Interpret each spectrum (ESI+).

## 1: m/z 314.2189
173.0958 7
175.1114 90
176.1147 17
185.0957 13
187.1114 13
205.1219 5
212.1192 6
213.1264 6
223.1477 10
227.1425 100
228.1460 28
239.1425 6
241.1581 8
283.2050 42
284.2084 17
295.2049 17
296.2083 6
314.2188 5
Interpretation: Not annotated. RT = 378 s

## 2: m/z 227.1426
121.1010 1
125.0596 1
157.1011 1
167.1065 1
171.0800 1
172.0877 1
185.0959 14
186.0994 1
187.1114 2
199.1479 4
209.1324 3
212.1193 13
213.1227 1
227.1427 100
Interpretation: Ion formula C16H19O+; adduct and structure open. RT = 379 s.
Assigned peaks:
- 227.1427: C16H19O+ (precursor)
- 212.1193: C15H16O+•
- 209.1324: C16H17+ (loss of H2O)
- 199.1479: C15H19+ (loss of CO)
- 187.1114: C13H15O+ (loss of C3H4)
- 185.0959: C13H13O+ (loss of C3H6)
- 171.0800: C12H11O+ (loss of C4H8)
- 157.1011: C12H13+ (loss of C4H6O)

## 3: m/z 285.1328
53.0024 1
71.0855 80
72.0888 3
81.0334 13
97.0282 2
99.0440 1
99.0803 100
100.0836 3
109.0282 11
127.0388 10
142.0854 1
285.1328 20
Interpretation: Tentative composition C14H21O6+. RT = 373 s.
Possible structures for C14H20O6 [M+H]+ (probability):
- CC(=O)OC1COC2C1OC1OC3(CCCCC3)OC12, p=13%
- something else, p=87%
Assigned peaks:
- 285.1328: C14H21O6+ (precursor)
- 127.0388: C6H7O3+ (loss of C8H14O3)
- 109.0282: C6H5O2+ (loss of C8H16O4)
- 99.0803: C6H11O+ (loss of C8H10O5)
- 81.0334: C5H5O+
- 71.0855: C5H11+

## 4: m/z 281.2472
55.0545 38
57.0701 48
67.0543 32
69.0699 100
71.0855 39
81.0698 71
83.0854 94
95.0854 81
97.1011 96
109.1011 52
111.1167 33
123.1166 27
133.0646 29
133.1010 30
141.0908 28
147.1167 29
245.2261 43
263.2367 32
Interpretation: Ion formula C18H33O2+; adduct and structure open. Class: Fatty Acyls. RT = 369 s.
Assigned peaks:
- 263.2367: C18H31O+ (loss of H2O)
- 245.2261: C18H29+ (loss of 2 H2O)
- 147.1167: C11H15+ (loss of C7H18O2)
- 141.0908: C8H13O2+ (loss of C10H20)
- 133.1010: C10H13+ (loss of C8H20O2)
- 123.1166: C9H15+ (loss of C9H18O2)
- 111.1167: C8H15+ (loss of C10H18O2)
- 109.1011: C8H13+ (loss of C10H20O2)
- 97.1011: C7H13+ (loss of C11H20O2)
- 95.0854: C7H11+ (loss of C11H22O2)
- 83.0854: C6H11+ (loss of C12H22O2)
- 81.0698: C6H9+
- 71.0855: C5H11+
- 69.0699: C5H9+
- 67.0543: C5H7+
- 57.0701: C4H9+
- 55.0545: C4H7+

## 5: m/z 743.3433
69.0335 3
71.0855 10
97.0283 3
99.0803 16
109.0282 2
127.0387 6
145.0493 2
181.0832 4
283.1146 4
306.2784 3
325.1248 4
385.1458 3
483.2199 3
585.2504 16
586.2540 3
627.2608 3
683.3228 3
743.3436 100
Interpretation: C34H56NaO16+; most likely C34H56O16 as [M+Na]+. No structure assigned. RT = 378 s.
Assigned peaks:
- 743.3436: C34H56NaO16+ (precursor)
- 683.3228: C32H52NaO14+ (loss of C2H4O2)
- 627.2608: C28H44NaO14+ (loss of C6H12O2)
- 585.2504: C26H42NaO13+ (loss of C8H14O3)
- 483.2199: C22H36NaO10+
- 385.1458: C16H26NaO9+
- 325.1248: C14H22NaO7+
- 283.1146: C12H20NaO6+
- 181.0832: C8H14NaO3+
- 145.0493: C6H9O4+
- 127.0387: C6H7O3+
- 109.0282: C6H5O2+
- 99.0803: C6H11O+
- 97.0283: C5H5O2+
- 71.0855: C5H11+
- 69.0335: C4H5O+

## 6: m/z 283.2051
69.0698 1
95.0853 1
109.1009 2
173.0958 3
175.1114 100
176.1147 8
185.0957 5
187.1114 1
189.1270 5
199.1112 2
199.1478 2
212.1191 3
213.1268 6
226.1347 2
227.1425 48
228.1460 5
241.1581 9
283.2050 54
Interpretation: Ion formula C20H27O+; adduct and structure open. RT = 378 s.
Assigned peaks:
- 283.2050: C20H27O+ (precursor)
- 241.1581: C17H21O+ (loss of C3H6)
- 227.1425: C16H19O+ (loss of C4H8)
- 213.1268: C15H17O+ (loss of C5H10)
- 189.1270: C13H17O+ (loss of C7H10)
- 185.0957: C13H13O+ (loss of C7H14)
- 175.1114: C12H15O+ (loss of C8H12)

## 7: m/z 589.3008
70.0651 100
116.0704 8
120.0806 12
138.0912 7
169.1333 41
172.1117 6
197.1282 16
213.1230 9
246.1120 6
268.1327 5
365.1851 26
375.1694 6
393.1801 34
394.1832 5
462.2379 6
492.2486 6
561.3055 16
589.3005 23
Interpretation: C33H41N4O6+; most likely C33H40N4O6 as [M+H]+. No structure assigned. RT = 370 s.
Possible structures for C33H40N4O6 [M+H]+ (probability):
- CC(C)C1NC(=O)C2CCCN2C(=O)C(Cc2ccccc2)NC(=O)C(Cc2ccccc2)OC(=O)C2CCCN2C1=O (in silico), p=21%
- something else, p=79%
Assigned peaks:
- 589.3005: C33H41N4O6+ (precursor)
- 561.3055: C32H41N4O5+ (loss of CO)
- 492.2486: C28H34N3O5+ (loss of C5H7NO)
- 462.2379: C27H32N3O4+ (loss of C6H9NO2)
- 393.1801: C23H25N2O4+ (loss of C10H16N2O2)
- 375.1694: C23H23N2O3+
- 365.1851: C22H25N2O3+
- 268.1327: C17H18NO2+
- 246.1120: C14H16NO3+
- 213.1230: C10H17N2O3+
- 197.1282: C10H17N2O2+
- 172.1117: C12H14N+
- 169.1333: C9H17N2O+
- 138.0912: C8H12NO+
- 120.0806: C8H10N+
- 116.0704: C5H10NO2+
- 70.0651: C4H8N+

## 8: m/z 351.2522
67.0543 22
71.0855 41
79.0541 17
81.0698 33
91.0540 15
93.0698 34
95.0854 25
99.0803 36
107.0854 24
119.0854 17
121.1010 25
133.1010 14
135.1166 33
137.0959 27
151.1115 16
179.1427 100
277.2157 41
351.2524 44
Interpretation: Ion formula C21H35O4+; adduct and structure open. RT = 371 s.
Assigned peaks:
- 351.2524: C21H35O4+ (precursor)
- 277.2157: C18H29O2+ (loss of C3H6O2)
- 179.1427: C12H19O+ (loss of C9H16O3)
- 151.1115: C10H15O+
- 137.0959: C9H13O+
- 135.1166: C10H15+
- 133.1010: C10H13+
- 119.0854: C9H11+
- 107.0854: C8H11+
- 99.0803: C6H11O+
- 95.0854: C7H11+
- 93.0698: C7H9+
- 91.0540: C7H7+
- 81.0698: C6H9+
- 79.0541: C6H7+
- 71.0855: C5H11+
- 67.0543: C5H7+

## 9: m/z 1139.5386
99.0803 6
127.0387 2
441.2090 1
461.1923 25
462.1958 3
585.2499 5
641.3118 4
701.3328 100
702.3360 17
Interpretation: Unassigned. RT = 372 s

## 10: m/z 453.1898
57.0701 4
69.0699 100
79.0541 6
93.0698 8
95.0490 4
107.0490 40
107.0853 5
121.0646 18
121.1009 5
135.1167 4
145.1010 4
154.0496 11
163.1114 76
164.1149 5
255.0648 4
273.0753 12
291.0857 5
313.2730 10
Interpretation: C26H29O7+; most likely C26H28O7 as [M+H]+. No structure assigned. RT = 378 s.
Possible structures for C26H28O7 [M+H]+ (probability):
- Bulgarialactone b, CCC(C)C=CC=CC=CC(=O)C=C(O)C1=C2C=C3CC(CO)OC=C3C(=O)C2(C)OC1=O, p=44%
- something else, p=56%
Assigned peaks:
- 291.0857: C15H15O6+ (loss of C11H14O)
- 273.0753: C15H13O5+ (loss of C11H16O2)
- 163.1114: C11H15O+
- 135.1167: C10H15+
- 121.0646: C8H9O+
- 107.0853: C8H11+
- 107.0490: C7H7O+
- 95.0490: C6H7O+
- 93.0698: C7H9+
- 79.0541: C6H7+
- 69.0699: C5H9+
- 57.0701: C4H9+

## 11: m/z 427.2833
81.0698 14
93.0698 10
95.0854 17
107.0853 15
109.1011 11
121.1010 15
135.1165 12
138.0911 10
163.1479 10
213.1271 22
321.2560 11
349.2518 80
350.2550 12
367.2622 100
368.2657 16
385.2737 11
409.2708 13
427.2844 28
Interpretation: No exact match. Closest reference: 1-Naphthalenepentanoic acid, decahydro-5-(methoxycarbonyl)-beta,5,8a-trimethyl-2-methylene-, C=C1CCC2C(C)(C(=O)OC)CCCC2(C)C1CCC(C)CC(=O)O ([M+H]+ 351.2530), shifted by +76.0313 (+C6H4). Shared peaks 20, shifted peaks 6. Formula C27H38O4, [M+H]+. The formula is firmer than the structure. RT = 374 s.
Assigned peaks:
- 427.2844: C27H39O4+ (precursor)
- 367.2622: C25H35O2+ (loss of C2H4O2)
- 349.2518: C25H33O+ (loss of C2H6O3)
- 163.1479: C12H19+
- 135.1165: C10H15+
- 109.1011: C8H13+
- 107.0853: C8H11+
- 95.0854: C7H11+
- 93.0698: C7H9+
- 81.0698: C6H9+

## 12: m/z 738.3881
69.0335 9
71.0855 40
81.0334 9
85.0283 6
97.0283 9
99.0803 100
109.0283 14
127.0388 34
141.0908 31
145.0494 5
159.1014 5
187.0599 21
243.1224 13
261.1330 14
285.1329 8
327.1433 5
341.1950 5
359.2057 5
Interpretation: C34H60NO16+; most likely C34H56O16 as [M+NH4]+. No structure assigned. RT = 377 s.
Assigned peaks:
- 359.2057: C18H31O7+
- 341.1950: C18H29O6+
- 327.1433: C16H23O7+
- 285.1329: C14H21O6+
- 261.1330: C12H21O6+
- 243.1224: C12H19O5+
- 187.0599: C8H11O5+
- 159.1014: C8H15O3+
- 145.0494: C6H9O4+
- 141.0908: C8H13O2+
- 127.0388: C6H7O3+
- 109.0283: C6H5O2+
- 99.0803: C6H11O+
- 97.0283: C5H5O2+
- 85.0283: C4H5O2+
- 81.0334: C5H5O+
- 71.0855: C5H11+
- 69.0335: C4H5O+

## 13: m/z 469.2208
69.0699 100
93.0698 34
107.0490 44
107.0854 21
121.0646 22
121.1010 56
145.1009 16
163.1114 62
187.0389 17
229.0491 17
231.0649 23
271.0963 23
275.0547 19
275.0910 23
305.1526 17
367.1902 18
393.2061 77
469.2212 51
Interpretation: Ion formula C27H33O7+; adduct and structure open. RT = 370 s.
Assigned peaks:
- 469.2212: C27H33O7+ (precursor)
- 393.2061: C25H29O4+ (loss of C2H4O3)
- 367.1902: C23H27O4+ (loss of C4H6O3)
- 305.1526: C21H21O2+ (loss of C6H12O5)
- 275.0910: C15H15O5+ (loss of C12H18O2)
- 275.0547: C14H11O6+ (loss of C13H22O)
- 271.0963: C16H15O4+ (loss of C11H18O3)
- 231.0649: C13H11O4+
- 229.0491: C13H9O4+
- 187.0389: C11H7O3+
- 163.1114: C11H15O+
- 145.1009: C11H13+
- 121.0646: C8H9O+
- 107.0854: C8H11+
- 107.0490: C7H7O+
- 93.0698: C7H9+
- 69.0699: C5H9+

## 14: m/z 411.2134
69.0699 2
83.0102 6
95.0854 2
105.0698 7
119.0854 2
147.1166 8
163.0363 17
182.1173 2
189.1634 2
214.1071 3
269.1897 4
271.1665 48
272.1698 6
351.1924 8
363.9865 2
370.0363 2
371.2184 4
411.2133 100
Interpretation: C23H32NaO5+; most likely C23H32O5 as [M+Na]+. No structure assigned. RT = 379 s.
Possible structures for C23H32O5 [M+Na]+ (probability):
- Tricycloalternarene b, CC(=O)OCC(C)=CCCC(C)C1=CCC2(C)OC3=C(CC12)C(=O)C(O)CC3, p=11%
- something else, p=89%
Assigned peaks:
- 411.2133: C23H32NaO5+ (precursor)
- 351.1924: C21H28NaO3+ (loss of C2H4O2)
- 271.1665: C16H24NaO2+ (loss of C7H8O3)
- 269.1897: C19H25O+ (loss of C4H7NaO4)
- 189.1634: C14H21+
- 163.0363: C7H8NaO3+
- 147.1166: C11H15+
- 105.0698: C8H9+
- 83.0102: C2H4NaO2+

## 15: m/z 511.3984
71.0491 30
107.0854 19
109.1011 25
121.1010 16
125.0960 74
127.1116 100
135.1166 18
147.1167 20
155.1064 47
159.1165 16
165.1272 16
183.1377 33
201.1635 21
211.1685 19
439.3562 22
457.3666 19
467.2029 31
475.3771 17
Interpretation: C30H55O6+; most likely C30H54O6 as [M+H]+. No structure assigned. RT = 377 s.
Assigned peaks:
- 475.3771: C30H51O4+ (loss of 2 H2O)
- 457.3666: C30H49O3+ (loss of 3 H2O)
- 439.3562: C30H47O2+ (loss of H8O4)
- 211.1685: C13H23O2+
- 201.1635: C15H21+
- 183.1377: C11H19O2+
- 165.1272: C11H17O+
- 159.1165: C12H15+
- 155.1064: C9H15O2+
- 147.1167: C11H15+
- 135.1166: C10H15+
- 127.1116: C8H15O+
- 125.0960: C8H13O+
- 109.1011: C8H13+
- 107.0854: C8H11+
- 71.0491: C4H7O+

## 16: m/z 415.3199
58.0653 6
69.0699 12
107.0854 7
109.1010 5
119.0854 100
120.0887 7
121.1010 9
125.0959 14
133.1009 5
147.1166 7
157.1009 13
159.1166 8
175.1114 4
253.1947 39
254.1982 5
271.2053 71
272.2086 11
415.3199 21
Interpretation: Level 3: C27H42O3 | [M+H]+ | diosgenin or isomer | CC1CCC2(OC1)OC1CC3C4CC=C5CC(O)CCC5(C)C4CCC3(C)C1C2C. RT = 369 s.
Assigned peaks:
- 415.3199: C27H43O3+ (precursor)
- 271.2053: C19H27O+ (loss of C8H16O2)
- 253.1947: C19H25+ (loss of C8H18O3)
- 175.1114: C12H15O+
- 159.1166: C12H15+
- 157.1009: C12H13+
- 147.1166: C11H15+
- 133.1009: C10H13+
- 119.0854: C9H11+
- 109.1010: C8H13+
- 107.0854: C8H11+

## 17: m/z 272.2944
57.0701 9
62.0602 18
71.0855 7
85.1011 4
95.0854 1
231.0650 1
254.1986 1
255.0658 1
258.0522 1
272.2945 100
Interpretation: Ion formula C17H38NO+; adduct and structure open. RT = 369 s.
Assigned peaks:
- 272.2945: C17H38NO+ (precursor)
- 85.1011: C6H13+ (loss of C11H25NO)
- 71.0855: C5H11+
- 62.0602: C2H8NO+
- 57.0701: C4H9+

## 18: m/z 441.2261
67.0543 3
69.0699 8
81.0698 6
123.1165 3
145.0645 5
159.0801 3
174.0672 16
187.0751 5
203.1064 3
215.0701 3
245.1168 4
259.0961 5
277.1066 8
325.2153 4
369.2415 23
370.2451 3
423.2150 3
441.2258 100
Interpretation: Tentative composition C26H33O6+. RT = 378 s.
Assigned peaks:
- 441.2258: C26H33O6+ (precursor)
- 423.2150: C26H31O5+ (loss of H2O)
- 369.2415: C24H33O3+ (loss of C2O3)
- 325.2153: C22H29O2+ (loss of C4H4O4)
- 277.1066: C15H17O5+ (loss of C11H16O)
- 259.0961: C15H15O4+ (loss of C11H18O2)
- 245.1168: C15H17O3+ (loss of C11H16O3)
- 215.0701: C13H11O3+
- 203.1064: C13H15O2+
- 187.0751: C12H11O2+
- 174.0672: C11H10O2+•
- 159.0801: C11H11O+
- 145.0645: C10H9O+
- 123.1165: C9H15+
- 81.0698: C6H9+
- 69.0699: C5H9+
- 67.0543: C5H7+

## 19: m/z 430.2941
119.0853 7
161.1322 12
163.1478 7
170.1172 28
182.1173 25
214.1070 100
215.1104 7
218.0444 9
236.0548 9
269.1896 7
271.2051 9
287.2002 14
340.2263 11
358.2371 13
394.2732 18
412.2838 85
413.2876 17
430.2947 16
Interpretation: C26H39NO4, [M+H]+: CCC(C)c1c(O)c(C(=O)C2C3C(C)CC(C)CC3C=CC2C2(C)OC2C)c(O)n1C or an isomer (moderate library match). RT = 374 s.
Assigned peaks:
- 430.2947: C26H40NO4+ (precursor)
- 412.2838: C26H38NO3+ (loss of H2O)
- 394.2732: C26H36NO2+ (loss of 2 H2O)
- 358.2371: C22H32NO3+ (loss of C4H8O)
- 340.2263: C22H30NO2+ (loss of C4H10O2)
- 214.1070: C10H16NO4+
- 182.1173: C10H16NO2+
- 170.1172: C9H16NO2+
- 163.1478: C12H19+
- 161.1322: C12H17+
- 119.0853: C9H11+

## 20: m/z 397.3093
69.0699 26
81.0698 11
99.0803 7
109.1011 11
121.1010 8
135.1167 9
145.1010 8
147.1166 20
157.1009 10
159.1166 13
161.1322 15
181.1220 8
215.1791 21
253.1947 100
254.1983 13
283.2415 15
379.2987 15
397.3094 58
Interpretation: Ion formula C27H41O2+; adduct and structure open. RT = 369 s.
Assigned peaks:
- 397.3094: C27H41O2+ (precursor)
- 379.2987: C27H39O+ (loss of H2O)
- 283.2415: C21H31+ (loss of C6H10O2)
- 253.1947: C19H25+ (loss of C8H16O2)
- 215.1791: C16H23+ (loss of C11H18O2)
- 181.1220: C11H17O2+
- 161.1322: C12H17+
- 159.1166: C12H15+
- 157.1009: C12H13+
- 147.1166: C11H15+
- 145.1010: C11H13+
- 135.1167: C10H15+
- 109.1011: C8H13+
- 99.0803: C6H11O+
- 81.0698: C6H9+
- 69.0699: C5H9+

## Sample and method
Source: Alternaria
Acquired on: Q Exactive
Run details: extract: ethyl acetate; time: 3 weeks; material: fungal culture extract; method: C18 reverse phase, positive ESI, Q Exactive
Title: Chemical and Genetic Fungal Diversity
Repository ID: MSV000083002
